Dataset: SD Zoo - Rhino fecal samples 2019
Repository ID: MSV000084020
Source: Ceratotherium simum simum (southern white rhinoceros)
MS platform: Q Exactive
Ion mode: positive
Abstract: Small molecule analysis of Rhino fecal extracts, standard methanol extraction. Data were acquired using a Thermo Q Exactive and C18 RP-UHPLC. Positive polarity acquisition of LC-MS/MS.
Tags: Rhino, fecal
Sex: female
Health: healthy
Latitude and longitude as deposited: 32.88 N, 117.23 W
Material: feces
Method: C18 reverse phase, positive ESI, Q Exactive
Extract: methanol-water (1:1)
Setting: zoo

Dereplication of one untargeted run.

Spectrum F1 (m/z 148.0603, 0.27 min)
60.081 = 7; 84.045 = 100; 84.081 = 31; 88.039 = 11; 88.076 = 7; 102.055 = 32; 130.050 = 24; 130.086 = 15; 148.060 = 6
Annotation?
Composition C5H10NO4+; not identified further. Class: Carboxylic acids and derivatives. Estimated probability 1.00.
Peak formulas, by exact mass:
- 60.081: C3H10N+ (loss of C2O4)
- 84.045: C4H6NO+ (loss of CH2O2 + H2O)
- 88.039: C3H6NO2+ (loss of C2H4O2)
- 102.055: C4H8NO2+ (loss of CH2O2)
- 130.050: C5H8NO3+ (loss of H2O)
- 148.060: precursor

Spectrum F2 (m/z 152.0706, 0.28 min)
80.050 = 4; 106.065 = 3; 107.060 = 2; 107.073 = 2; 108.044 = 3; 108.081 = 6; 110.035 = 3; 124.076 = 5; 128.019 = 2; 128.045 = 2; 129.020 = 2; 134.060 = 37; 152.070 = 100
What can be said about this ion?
Composition C8H10NO2+; not identified further. Estimated probability 1.00.
Peak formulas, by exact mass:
- 80.050: C5H6N+ (loss of C3H4O2)
- 106.065: C7H8N+ (loss of CH2O2)
- 108.044: C6H6NO+ (loss of C2H4O)
- 108.081: C7H10N+ (loss of CO2)
- 124.076: C7H10NO+ (loss of CO)
- 134.060: C8H8NO+ (loss of H2O)
- 152.070: precursor

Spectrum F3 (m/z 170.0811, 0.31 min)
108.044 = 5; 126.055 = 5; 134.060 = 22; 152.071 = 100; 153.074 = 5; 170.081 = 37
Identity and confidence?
Composition C8H12NO3+; not identified further. Class: Pyridines and derivatives. Estimated probability 1.00.
Peak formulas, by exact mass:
- 108.044: C6H6NO+ (loss of C2H6O2)
- 126.055: C6H8NO2+ (loss of C2H4O)
- 134.060: C8H8NO+ (loss of 2 H2O)
- 152.071: C8H10NO2+ (loss of H2O)
- 170.081: precursor

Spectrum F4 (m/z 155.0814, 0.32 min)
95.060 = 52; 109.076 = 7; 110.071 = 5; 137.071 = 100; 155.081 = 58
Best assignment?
Composition C7H11N2O2+; not identified further. Estimated probability 1.00.
Peak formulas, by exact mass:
- 95.060: C5H7N2+ (loss of C2H4O2)
- 109.076: C6H9N2+ (loss of CH2O2)
- 137.071: C7H9N2O+ (loss of H2O)
- 155.081: precursor

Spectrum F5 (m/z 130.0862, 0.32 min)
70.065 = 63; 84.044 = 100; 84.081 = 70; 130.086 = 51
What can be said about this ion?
Composition C6H12NO2+; not identified further. Class: Carboxylic acids and derivatives. Estimated probability 1.00.
Peak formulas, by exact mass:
- 70.065: C4H8N+ (loss of C2H4O2)
- 84.044: C4H6NO+ (loss of C2H6O)
- 84.081: C5H10N+ (loss of CH2O2)
- 130.086: precursor

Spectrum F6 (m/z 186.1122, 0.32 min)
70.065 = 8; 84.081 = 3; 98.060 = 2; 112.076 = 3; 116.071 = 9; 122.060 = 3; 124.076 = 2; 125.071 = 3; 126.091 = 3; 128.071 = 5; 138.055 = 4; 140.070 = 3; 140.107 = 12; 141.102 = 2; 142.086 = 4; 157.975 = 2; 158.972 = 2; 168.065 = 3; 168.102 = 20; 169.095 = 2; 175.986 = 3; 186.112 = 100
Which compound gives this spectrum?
Composition C9H16NO3+; not identified further. Estimated probability 1.00.
Peak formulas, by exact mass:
- 70.065: C4H8N+
- 84.081: C5H10N+
- 98.060: C5H8NO+ (loss of C4H8O2)
- 112.076: C6H10NO+ (loss of C3H6O2)
- 116.071: C5H10NO2+ (loss of C4H6O)
- 122.060: C7H8NO+ (loss of C2H8O2)
- 124.076: C7H10NO+ (loss of C2H6O2)
- 126.091: C7H12NO+ (loss of C2H4O2)
- 128.071: C6H10NO2+ (loss of C3H6O)
- 138.055: C7H8NO2+ (loss of C2H8O)
- 140.070: C7H10NO2+ (loss of C2H6O)
- 140.107: C8H14NO+ (loss of CH2O2)
- 142.086: C7H12NO2+ (loss of C2H4O)
- 168.102: C9H14NO2+ (loss of H2O)
- 186.112: precursor

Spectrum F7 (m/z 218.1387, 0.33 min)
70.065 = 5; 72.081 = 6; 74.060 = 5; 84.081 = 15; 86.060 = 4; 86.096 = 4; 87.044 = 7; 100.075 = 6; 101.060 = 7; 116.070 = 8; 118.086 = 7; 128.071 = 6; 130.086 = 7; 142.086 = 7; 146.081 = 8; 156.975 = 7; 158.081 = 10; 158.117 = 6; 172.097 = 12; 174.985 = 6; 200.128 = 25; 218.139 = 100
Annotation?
Composition C10H20NO4+; not identified further. Estimated probability 1.00.
Peak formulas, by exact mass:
- 70.065: C4H8N+
- 72.081: C4H10N+
- 74.060: C3H8NO+
- 84.081: C5H10N+
- 86.060: C4H8NO+
- 86.096: C5H12N+
- 87.044: C4H7O2+
- 100.075: C5H10NO+
- 101.060: C5H9O2+
- 116.070: C5H10NO2+
- 118.086: C5H12NO2+
- 128.071: C6H10NO2+ (loss of C4H10O2)
- 130.086: C6H12NO2+ (loss of C4H8O2)
- 142.086: C7H12NO2+ (loss of C3H8O2)
- 146.081: C6H12NO3+ (loss of C4H8O)
- 158.081: C7H12NO3+ (loss of C3H8O)
- 158.117: C8H16NO2+ (loss of C2H4O2)
- 172.097: C8H14NO3+ (loss of C2H6O)
- 200.128: C10H18NO3+ (loss of H2O)
- 218.139: precursor

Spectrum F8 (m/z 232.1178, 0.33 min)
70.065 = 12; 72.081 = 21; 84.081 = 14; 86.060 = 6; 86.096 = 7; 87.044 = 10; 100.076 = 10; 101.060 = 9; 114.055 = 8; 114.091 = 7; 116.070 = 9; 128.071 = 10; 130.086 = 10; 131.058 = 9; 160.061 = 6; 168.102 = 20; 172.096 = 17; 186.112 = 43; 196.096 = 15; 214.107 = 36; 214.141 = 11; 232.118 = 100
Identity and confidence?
Composition C10H18NO5+; not identified further. Class: Carboxylic acids and derivatives. Estimated probability 0.99.
Peak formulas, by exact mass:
- 70.065: C4H8N+
- 72.081: C4H10N+
- 84.081: C5H10N+
- 86.060: C4H8NO+
- 86.096: C5H12N+
- 87.044: C4H7O2+
- 100.076: C5H10NO+
- 101.060: C5H9O2+
- 114.055: C5H8NO2+
- 114.091: C6H12NO+
- 116.070: C5H10NO2+
- 128.071: C6H10NO2+
- 130.086: C6H12NO2+
- 160.061: C6H10NO4+ (loss of C4H8O)
- 168.102: C9H14NO2+ (loss of CH2O2 + H2O)
- 172.096: C8H14NO3+ (loss of C2H4O2)
- 186.112: C9H16NO3+ (loss of CH2O2)
- 196.096: C10H14NO3+ (loss of 2 H2O)
- 214.107: C10H16NO4+ (loss of H2O)
- 232.118: precursor
Ranked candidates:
- CC(C)C(NCC(=O)C(O)C(O)CO)C(=O)O as [M+H-H2O]+ (0.08)
- CC(C)C(C(=O)O)N1CC(O)CC1C(=O)O as [M+H]+ (0.05)
- not listed (0.87)

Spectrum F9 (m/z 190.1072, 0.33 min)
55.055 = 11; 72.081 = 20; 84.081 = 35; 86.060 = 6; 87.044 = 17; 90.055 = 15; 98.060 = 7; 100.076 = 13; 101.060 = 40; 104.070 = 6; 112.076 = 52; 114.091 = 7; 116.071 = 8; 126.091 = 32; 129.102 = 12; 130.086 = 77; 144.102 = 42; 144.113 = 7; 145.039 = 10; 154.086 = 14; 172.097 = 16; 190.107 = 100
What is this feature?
Composition C8H16NO4+; not identified further. Class: Carboxylic acids and derivatives. Estimated probability 1.00.
Peak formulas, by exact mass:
- 55.055: C4H7+
- 72.081: C4H10N+
- 84.081: C5H10N+
- 86.060: C4H8NO+
- 87.044: C4H7O2+
- 90.055: C3H8NO2+
- 98.060: C5H8NO+ (loss of C3H8O3)
- 100.076: C5H10NO+ (loss of C3H6O3)
- 101.060: C5H9O2+ (loss of C3H7NO2)
- 104.070: C4H10NO2+ (loss of C4H6O2)
- 112.076: C6H10NO+ (loss of C2H6O3)
- 114.091: C6H12NO+ (loss of C2H4O3)
- 116.071: C5H10NO2+ (loss of C3H6O2)
- 126.091: C7H12NO+ (loss of CH2O2 + H2O)
- 130.086: C6H12NO2+ (loss of C2H4O2)
- 144.102: C7H14NO2+ (loss of CH2O2)
- 154.086: C8H12NO2+ (loss of 2 H2O)
- 172.097: C8H14NO3+ (loss of H2O)
- 190.107: precursor

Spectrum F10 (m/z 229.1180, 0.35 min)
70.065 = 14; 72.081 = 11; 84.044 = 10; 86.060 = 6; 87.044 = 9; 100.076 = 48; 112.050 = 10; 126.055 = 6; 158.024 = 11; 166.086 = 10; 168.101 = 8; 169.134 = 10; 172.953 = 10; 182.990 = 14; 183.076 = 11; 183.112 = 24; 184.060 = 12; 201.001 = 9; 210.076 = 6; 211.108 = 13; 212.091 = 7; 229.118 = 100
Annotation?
C10H17N2O4+; most likely C10H16N2O4 as [M+H]+. No structure assigned. Class: Carboxylic acids and derivatives. Estimated probability 0.84.
Peak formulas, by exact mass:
- 70.065: C4H8N+
- 72.081: C4H10N+
- 84.044: C4H6NO+
- 86.060: C4H8NO+
- 87.044: C4H7O2+
- 100.076: C5H10NO+
- 126.055: C6H8NO2+
- 166.086: C9H12NO2+ (loss of CH5NO2)
- 168.101: C9H14NO2+ (loss of CH3NO2)
- 183.076: C8H11N2O3+ (loss of C2H6O)
- 183.112: C9H15N2O2+ (loss of CH2O2)
- 184.060: C8H10NO4+ (loss of C2H7N)
- 211.108: C10H15N2O3+ (loss of H2O)
- 212.091: C10H14NO4+ (loss of NH3)
- 229.118: precursor

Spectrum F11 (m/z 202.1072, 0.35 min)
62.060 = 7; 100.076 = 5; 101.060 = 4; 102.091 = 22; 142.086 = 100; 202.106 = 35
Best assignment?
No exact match. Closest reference: a known compound, CCNC(CCCC(=O)O)C(=O)O ([M+H]+ 190.1074), shifted by +12.0000 (+C). Formula C9H15NO4, [M+H]+. The scaffold is a hypothesis.
Peak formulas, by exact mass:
- 100.076: C5H10NO+
- 102.091: C5H12NO+
- 142.086: C7H12NO2+ (loss of C2H4O2)
- 202.106: precursor

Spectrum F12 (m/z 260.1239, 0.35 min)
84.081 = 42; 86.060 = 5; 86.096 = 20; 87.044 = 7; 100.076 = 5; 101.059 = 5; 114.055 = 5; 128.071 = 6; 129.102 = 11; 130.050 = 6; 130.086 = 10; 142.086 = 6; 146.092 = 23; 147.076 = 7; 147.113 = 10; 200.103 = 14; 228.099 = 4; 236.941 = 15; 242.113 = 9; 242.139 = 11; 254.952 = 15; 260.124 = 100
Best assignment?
C10H18N3O5+; most likely C10H17N3O5 as [M+H]+. No structure assigned. Class: Carboxylic acids and derivatives. Estimated probability 0.87.
Peak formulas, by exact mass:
- 84.081: C5H10N+
- 86.060: C4H8NO+
- 86.096: C5H12N+
- 87.044: C4H7O2+
- 100.076: C5H10NO+
- 101.059: C5H9O2+
- 114.055: C5H8NO2+
- 128.071: C6H10NO2+
- 129.102: C6H13N2O+
- 130.050: C5H8NO3+
- 130.086: C6H12NO2+
- 142.086: C7H12NO2+
- 146.092: C5H12N3O2+
- 147.076: C5H11N2O3+
- 147.113: C6H15N2O2+
- 200.103: C8H14N3O3+ (loss of C2H4O2)
- 242.113: C10H16N3O4+ (loss of H2O)
- 260.124: precursor
